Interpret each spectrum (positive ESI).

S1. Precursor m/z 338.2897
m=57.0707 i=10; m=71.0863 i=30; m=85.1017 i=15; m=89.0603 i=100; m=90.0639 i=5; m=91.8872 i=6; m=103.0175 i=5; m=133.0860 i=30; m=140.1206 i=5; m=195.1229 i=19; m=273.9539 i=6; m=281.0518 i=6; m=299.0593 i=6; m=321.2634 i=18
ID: Fragment formulas: 321.2634 C17H37O5+, 195.1229 C8H19O5+, 85.1017 C6H13+, 71.0863 C5H11+, 57.0707 C4H9+. Likely formula C17H36O5 ([M+NH4]+, ion C17H40NO5+). (p = 0.96). RT = 5.1 min.
Chance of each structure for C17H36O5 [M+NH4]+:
  0.29 2-[2-[2-(2-nonoxyethoxy)ethoxy]ethoxy]ethanol, CCCCCCCCCOCCOCCOCCOCCO
  0.18 2-[2-[2-[2-(7-methyloctoxy)ethoxy]ethoxy]ethoxy]ethanol, CC(C)CCCCCCOCCOCCOCCOCCO
  0.09 2-[2-[2-[2-(6-methyloctoxy)ethoxy]ethoxy]ethoxy]ethanol, CCC(C)CCCCCOCCOCCOCCOCCO
  0.44 something else

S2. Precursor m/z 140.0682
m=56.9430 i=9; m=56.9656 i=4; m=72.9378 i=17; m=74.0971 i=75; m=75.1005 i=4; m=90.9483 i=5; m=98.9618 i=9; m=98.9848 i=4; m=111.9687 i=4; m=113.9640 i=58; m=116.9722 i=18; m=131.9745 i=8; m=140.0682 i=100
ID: No confident match or formula. RT = 5.3 min

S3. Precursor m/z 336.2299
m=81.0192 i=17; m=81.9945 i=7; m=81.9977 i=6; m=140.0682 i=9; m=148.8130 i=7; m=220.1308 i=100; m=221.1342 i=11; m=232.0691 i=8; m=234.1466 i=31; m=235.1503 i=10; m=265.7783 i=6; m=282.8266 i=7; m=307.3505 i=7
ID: Unknown. RT = 5.3 min

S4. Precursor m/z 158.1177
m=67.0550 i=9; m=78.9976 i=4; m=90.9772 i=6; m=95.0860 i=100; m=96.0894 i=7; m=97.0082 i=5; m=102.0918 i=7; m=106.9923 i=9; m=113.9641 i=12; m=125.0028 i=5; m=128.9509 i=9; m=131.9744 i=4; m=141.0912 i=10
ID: Assigned ions: 141.0912 C8H13O2+, 95.0860 C7H11+, 67.0550 C5H7+. Likely formula C8H12O2 ([M+NH4]+, ion C8H16NO2+). (p = 0.97). RT = 5.3 min

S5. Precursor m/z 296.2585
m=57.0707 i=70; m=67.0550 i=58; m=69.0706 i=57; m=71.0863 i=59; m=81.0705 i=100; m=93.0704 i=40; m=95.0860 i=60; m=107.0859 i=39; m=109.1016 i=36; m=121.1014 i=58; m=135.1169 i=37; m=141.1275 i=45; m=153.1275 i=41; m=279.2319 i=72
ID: Main product ions: 279.2319 C18H31O2+, 95.0860 C7H11+, 81.0705 C6H9+, 71.0863 C5H11+, 67.0550 C5H7+, 57.0707 C4H9+. Ion formula C18H34NO2+; adduct and structure open. (p = 1.00). RT = 5.4 min

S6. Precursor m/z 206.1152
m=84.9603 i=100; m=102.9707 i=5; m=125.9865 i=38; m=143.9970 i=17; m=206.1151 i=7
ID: Unknown. RT = 5.4 min

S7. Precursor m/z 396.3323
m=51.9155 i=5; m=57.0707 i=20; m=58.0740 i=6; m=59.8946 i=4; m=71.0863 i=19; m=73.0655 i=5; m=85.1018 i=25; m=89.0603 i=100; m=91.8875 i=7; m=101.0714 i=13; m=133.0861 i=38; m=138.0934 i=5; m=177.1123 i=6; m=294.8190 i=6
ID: Peaks explained: 133.0861 C6H13O3+, 89.0603 C4H9O2+, 85.1018 C6H13+, 57.0707 C4H9+. Likely formula C20H42O6 ([M+NH4]+, ion C20H46NO6+). (p = 0.94). RT = 5.4 min.
Chance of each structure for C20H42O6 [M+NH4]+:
  0.52 2-[2-[2-[2-(2-decoxyethoxy)ethoxy]ethoxy]ethoxy]ethanol, CCCCCCCCCCOCCOCCOCCOCCOCCO
  0.06 CCCCC(C)CCCCOCCOCCOCCOCCOCCO
  0.05 CCCCCCC(C)CCOCCOCCOCCOCCOCCO
  0.04 CC(C)CCCCCCCOCCOCCOCCOCCOCCO
  0.04 CCCCCC(C)CCCOCCOCCOCCOCCOCCO
  0.29 something else

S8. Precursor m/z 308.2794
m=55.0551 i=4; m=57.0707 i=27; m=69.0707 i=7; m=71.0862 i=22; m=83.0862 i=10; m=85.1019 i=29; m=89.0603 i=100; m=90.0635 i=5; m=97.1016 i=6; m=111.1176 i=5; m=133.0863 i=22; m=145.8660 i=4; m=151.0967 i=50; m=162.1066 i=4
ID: Main product ions: 151.0967 C6H15O4+, 85.1019 C6H13+. Likely formula C16H34O4 ([M+NH4]+, ion C16H38NO4+). (p = 0.95). RT = 5.4 min.
Chance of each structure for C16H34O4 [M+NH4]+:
  0.49 2-[2-(2-decoxyethoxy)ethoxy]ethanol, CCCCCCCCCCOCCOCCOCCO
  0.14 2-[2-[2-(8-methylnonoxy)ethoxy]ethoxy]ethanol, CC(C)CCCCCCCOCCOCCOCCO
  0.06 2-[2-[2-(3-methylnonoxy)ethoxy]ethoxy]ethanol, CCCCCCC(C)CCOCCOCCOCCO
  0.04 2-[2-[2-(7-methylnonoxy)ethoxy]ethoxy]ethanol, CCC(C)CCCCCCOCCOCCOCCO
  0.27 something else

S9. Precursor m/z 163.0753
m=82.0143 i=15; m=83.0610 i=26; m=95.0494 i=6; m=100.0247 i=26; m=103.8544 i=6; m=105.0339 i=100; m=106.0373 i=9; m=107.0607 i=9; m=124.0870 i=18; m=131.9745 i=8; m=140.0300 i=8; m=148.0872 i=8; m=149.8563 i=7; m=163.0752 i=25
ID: Fragments: 105.0339 C7H5O+, 95.0494 C6H7O+. Ion formula C10H11O2+; adduct and structure open. (p = 0.99). RT = 5.6 min.
Chance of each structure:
  0.41 Benzoylacetone, CC(=O)CC(=O)c1ccccc1 as [M+H]+
  0.06 Allyl benzoate, C=CCOC(=O)c1ccccc1 as [M+H]+
  0.03 3-hydroxypropyl benzoate, O=C(OCCCO)c1ccccc1 as [M+H-H2O]+
  0.50 something else

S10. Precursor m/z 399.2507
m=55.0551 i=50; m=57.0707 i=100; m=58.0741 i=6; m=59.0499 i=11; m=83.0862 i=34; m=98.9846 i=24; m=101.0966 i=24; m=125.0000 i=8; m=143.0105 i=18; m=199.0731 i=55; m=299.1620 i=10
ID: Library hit: Tri(butoxyethyl)phosphate; C18H39O7P; [M+H]+; CCCCOCCOP(=O)(OCCOCCCC)OCCOCCCC. RT = 5.6 min

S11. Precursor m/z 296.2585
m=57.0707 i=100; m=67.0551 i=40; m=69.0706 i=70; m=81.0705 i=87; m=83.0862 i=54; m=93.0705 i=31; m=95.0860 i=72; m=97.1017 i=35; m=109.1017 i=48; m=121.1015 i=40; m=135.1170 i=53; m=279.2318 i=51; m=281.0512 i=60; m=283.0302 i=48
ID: Main product ions: 135.1170 C10H15+, 95.0860 C7H11+, 83.0862 C6H11+, 81.0705 C6H9+, 69.0706 C5H9+, 57.0707 C4H9+. Ion formula C18H34NO2+; adduct and structure open. (p = 0.99). RT = 5.7 min

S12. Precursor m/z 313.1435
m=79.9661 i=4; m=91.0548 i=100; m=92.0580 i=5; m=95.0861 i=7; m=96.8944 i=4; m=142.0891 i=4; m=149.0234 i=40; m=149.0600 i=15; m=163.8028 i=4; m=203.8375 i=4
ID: Peaks explained: 149.0600 C9H9O2+, 149.0234 C8H5O3+, 95.0861 C7H11+, 91.0548 C7H7+. [M+H]+ of C19H20O4: Benzyl butyl phthalate, CCCCOC(=O)c1ccccc1C(=O)OCc1ccccc1, or an isomer much like it. (p = 0.91). RT = 5.7 min.
Chance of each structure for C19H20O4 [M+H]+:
  0.91 Benzyl butyl phthalate, CCCCOC(=O)c1ccccc1C(=O)OCc1ccccc1
  0.09 something else

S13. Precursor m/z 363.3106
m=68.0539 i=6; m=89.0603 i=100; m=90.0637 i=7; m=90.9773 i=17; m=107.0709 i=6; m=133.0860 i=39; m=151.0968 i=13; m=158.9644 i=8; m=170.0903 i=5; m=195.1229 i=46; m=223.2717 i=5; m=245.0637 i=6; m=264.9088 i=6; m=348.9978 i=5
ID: Fragment formulas: 195.1229 C8H19O5+, 151.0968 C6H15O4+, 107.0709 C4H11O3+. Likely formula C20H42O5 ([M+H]+, ion C20H43O5+). (p = 0.97). RT = 6.0 min.
Chance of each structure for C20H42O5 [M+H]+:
  0.30 3,6,9,12-Tetraoxatetracosan-1-ol, CCCCCCCCCCCCOCCOCCOCCOCCO
  0.03 2-[2-[2-[2-(3-methylundecoxy)ethoxy]ethoxy]ethoxy]ethanol, CCCCCCCCC(C)CCOCCOCCOCCOCCO
  0.03 2-[2-[2-(2-dodecan-2-yloxyethoxy)ethoxy]ethoxy]ethanol, CCCCCCCCCCC(C)OCCOCCOCCOCCO
  0.64 something else

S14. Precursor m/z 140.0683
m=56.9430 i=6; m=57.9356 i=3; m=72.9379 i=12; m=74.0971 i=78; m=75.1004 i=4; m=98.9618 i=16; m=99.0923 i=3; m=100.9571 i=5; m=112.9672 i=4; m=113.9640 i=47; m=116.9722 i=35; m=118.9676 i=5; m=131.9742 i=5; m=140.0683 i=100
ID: No confident match or formula. RT = 6.1 min

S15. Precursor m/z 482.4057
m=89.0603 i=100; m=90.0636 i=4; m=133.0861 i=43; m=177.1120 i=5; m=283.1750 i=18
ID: Likely formula C25H52O7 ([M+NH4]+, ion C25H56NO7+). (p = 0.91). RT = 6.2 min.
Chance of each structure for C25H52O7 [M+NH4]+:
  0.28 CCCCCCCCCCCCCOCCOCCOCCOCCOCCOCCO
  0.06 CCCCCCCCCCCC(C)OCCOCCOCCOCCOCCOCCO (in silico)
  0.66 something else

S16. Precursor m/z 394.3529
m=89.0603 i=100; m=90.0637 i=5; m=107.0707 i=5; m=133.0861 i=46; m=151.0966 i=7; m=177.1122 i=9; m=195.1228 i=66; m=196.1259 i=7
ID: Peaks explained: 195.1228 C8H19O5+, 151.0966 C6H15O4+, 107.0707 C4H11O3+. Likely formula C21H44O5 ([M+NH4]+, ion C21H48NO5+). Class: Organooxygen compounds. (p = 0.98). RT = 6.3 min.
Chance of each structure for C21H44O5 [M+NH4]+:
  0.13 2-[2-[2-(2-tridecoxyethoxy)ethoxy]ethoxy]ethanol, CCCCCCCCCCCCCOCCOCCOCCOCCO
  0.06 2-[2-[2-(2-tridecan-7-yloxyethoxy)ethoxy]ethoxy]ethanol, CCCCCCC(CCCCCC)OCCOCCOCCOCCO
  0.04 CCCCCCCCCCCC(C)OCCOCCOCCOCCO (in silico)
  0.77 something else

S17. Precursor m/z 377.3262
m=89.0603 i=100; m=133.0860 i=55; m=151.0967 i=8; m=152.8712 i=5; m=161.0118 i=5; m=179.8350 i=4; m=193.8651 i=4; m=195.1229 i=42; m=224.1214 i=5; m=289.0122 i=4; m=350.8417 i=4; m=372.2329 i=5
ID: Fragment formulas: 195.1229 C8H19O5+, 151.0967 C6H15O4+. Likely formula C21H44O5 ([M+H]+, ion C21H45O5+). Class: Organooxygen compounds. (p = 0.94). RT = 6.3 min.
Chance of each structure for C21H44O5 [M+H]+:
  0.46 2-[2-[2-(2-tridecoxyethoxy)ethoxy]ethoxy]ethanol, CCCCCCCCCCCCCOCCOCCOCCOCCO
  0.03 2-[2-[2-[2-(11-methyldodecoxy)ethoxy]ethoxy]ethoxy]ethanol, CC(C)CCCCCCCCCCOCCOCCOCCOCCO
  0.51 something else

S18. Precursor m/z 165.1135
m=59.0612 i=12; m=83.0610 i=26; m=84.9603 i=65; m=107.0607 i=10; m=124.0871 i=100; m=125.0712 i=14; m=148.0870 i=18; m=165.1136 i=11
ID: Assigned ions: 148.0870 C8H10N3+, 124.0871 C6H10N3+, 107.0607 C6H7N2+, 83.0610 C4H7N2+, 59.0612 C2H7N2+. Ion formula C8H13N4+; adduct and structure open. (p = 1.00). RT = 6.5 min

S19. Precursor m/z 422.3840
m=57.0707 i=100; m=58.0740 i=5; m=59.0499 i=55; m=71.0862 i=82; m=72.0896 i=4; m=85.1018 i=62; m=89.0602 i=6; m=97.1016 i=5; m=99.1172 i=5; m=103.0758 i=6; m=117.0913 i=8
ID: Fragments: 85.1018 C6H13+, 71.0862 C5H11+, 57.0707 C4H9+. Likely formula C23H48O5 ([M+NH4]+, ion C23H52NO5+). (p = 0.98). RT = 7.0 min.
Chance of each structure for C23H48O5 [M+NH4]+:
  0.14 CCCCCCCCCCCCOCC(C)OCC(C)OCC(C)OCCO (in silico)
  0.03 CCCCCCCCCCCCOCC(C)OCC(C)OCCOCC(C)O (in silico)
  0.83 something else

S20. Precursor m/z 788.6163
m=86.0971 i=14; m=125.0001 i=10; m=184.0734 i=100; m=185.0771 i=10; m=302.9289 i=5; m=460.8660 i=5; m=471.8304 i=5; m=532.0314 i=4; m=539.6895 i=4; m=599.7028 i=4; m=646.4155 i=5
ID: Fragments: 184.0734 C5H15NO4P+, 125.0001 C2H6O4P+, 86.0971 C5H12N+. [M+H]+ of PC 36:1, C44H86NO8P (rule-based lipid annotation). RT = 7.0 min

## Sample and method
Instrument: Q Exactive
Study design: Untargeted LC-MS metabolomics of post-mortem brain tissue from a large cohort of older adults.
Run type: blank
Project: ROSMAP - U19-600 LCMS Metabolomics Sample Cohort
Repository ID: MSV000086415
